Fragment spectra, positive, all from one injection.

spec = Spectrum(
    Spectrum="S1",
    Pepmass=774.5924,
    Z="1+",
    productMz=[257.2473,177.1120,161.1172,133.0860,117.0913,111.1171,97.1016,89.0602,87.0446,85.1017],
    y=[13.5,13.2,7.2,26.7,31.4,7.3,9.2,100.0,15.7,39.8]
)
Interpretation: Likely formula C39H80O13 ([M+NH4]+, ion C39H84NO13+). Likely class: Organooxygen compounds. (p = 0.95). RT = 5.7 min.
Chance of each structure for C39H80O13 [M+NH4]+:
  CCCCCCCCCCCCCCCOCCOCCOCCOCCOCCOCCOCCOCCOCCOCCOCCOCCO (0.49)
  not listed (0.51)
Peak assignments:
  257.2473 C16H33O2+
  177.1120 C8H17O4+
  161.1172 C8H17O3+
  133.0860 C6H13O3+
  117.0913 C6H13O2+
  111.1171 C8H15+
  97.1016 C7H13+
  89.0602 C4H9O2+
  87.0446 C4H7O2+
  85.1017 C6H13+

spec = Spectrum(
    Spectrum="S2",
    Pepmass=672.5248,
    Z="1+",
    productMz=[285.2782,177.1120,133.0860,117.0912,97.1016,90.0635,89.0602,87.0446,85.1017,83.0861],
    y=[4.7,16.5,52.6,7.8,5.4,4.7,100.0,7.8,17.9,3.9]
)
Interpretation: Likely formula C34H70O11 ([M+NH4]+, ion C34H74NO11+). Likely class: Organooxygen compounds. (p = 0.98). RT = 5.7 min.
Chance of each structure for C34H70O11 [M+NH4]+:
  CCCCCCCCCCCCCCOCCOCCOCCOCCOCCOCCOCCOCCOCCOCCO (0.50)
  not listed (0.50)
Peak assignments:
  285.2782 C18H37O2+
  177.1120 C8H17O4+
  133.0860 C6H13O3+
  117.0912 C6H13O2+
  97.1016 C7H13+
  89.0602 C4H9O2+
  87.0446 C4H7O2+
  85.1017 C6H13+

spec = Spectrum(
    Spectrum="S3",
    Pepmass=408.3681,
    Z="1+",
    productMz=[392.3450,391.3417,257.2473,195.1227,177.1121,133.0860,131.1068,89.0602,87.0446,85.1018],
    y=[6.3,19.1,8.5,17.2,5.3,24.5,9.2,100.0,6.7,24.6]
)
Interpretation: Likely formula C22H46O5 ([M+NH4]+, ion C22H50NO5+). Likely class: Organooxygen compounds. (p = 0.97). RT = 5.8 min.
Chance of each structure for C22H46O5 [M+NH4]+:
  CCCCCCCCCCCCOCCOCCOCC(C)OCC(C)O (in silico) (0.05)
  2-[2-[2-(2-tetradecoxyethoxy)ethoxy]ethoxy]ethanol, CCCCCCCCCCCCCCOCCOCCOCCOCCO (0.05)
  not listed (0.90)
Peak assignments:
  391.3417 C22H47O5+ (loss of NH3)
  195.1227 C8H19O5+
  131.1068 C7H15O2+
  87.0446 C4H7O2+
  85.1018 C6H13+

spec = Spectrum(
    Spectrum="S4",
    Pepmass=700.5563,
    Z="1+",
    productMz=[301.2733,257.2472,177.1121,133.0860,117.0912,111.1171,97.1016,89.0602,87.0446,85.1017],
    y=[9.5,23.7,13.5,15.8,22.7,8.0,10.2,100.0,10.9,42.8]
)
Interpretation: Likely formula C36H74O11 ([M+NH4]+, ion C36H78NO11+). Likely class: Organooxygen compounds. (p = 0.93). RT = 5.8 min.
Chance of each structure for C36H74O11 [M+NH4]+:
  CCCCCCCCCCCCCCCCOCCOCCOCCOCCOCCOCCOCCOCCOCCOCCO (0.50)
  not listed (0.50)
Peak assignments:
  301.2733 C18H37O3+
  257.2472 C16H33O2+
  177.1121 C8H17O4+
  133.0860 C6H13O3+
  117.0912 C6H13O2+
  111.1171 C8H15+
  97.1016 C7H13+
  89.0602 C4H9O2+
  87.0446 C4H7O2+
  85.1017 C6H13+

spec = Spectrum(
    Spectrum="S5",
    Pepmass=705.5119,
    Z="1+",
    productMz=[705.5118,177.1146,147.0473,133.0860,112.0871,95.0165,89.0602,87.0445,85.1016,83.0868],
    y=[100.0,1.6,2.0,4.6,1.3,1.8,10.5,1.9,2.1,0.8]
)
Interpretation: Likely formula C36H74O11 ([M+Na]+, ion C36H74NaO11+). Likely class: Organooxygen compounds. This ion alone may not settle the call. (p = 0.91). RT = 5.9 min.
Peak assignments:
  705.5118 precursor
  133.0860 C6H13O3+
  89.0602 C4H9O2+
  87.0445 C4H7O2+
  85.1016 C6H13+

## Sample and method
Listed for the study as a whole: Homo sapiens, environmental samples
Mass spectrometer: Orbitrap (Q-Exactive)
Preparation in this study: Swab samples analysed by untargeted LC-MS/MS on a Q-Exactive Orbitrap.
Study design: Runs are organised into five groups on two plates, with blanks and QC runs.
Sample metadata: material: swab
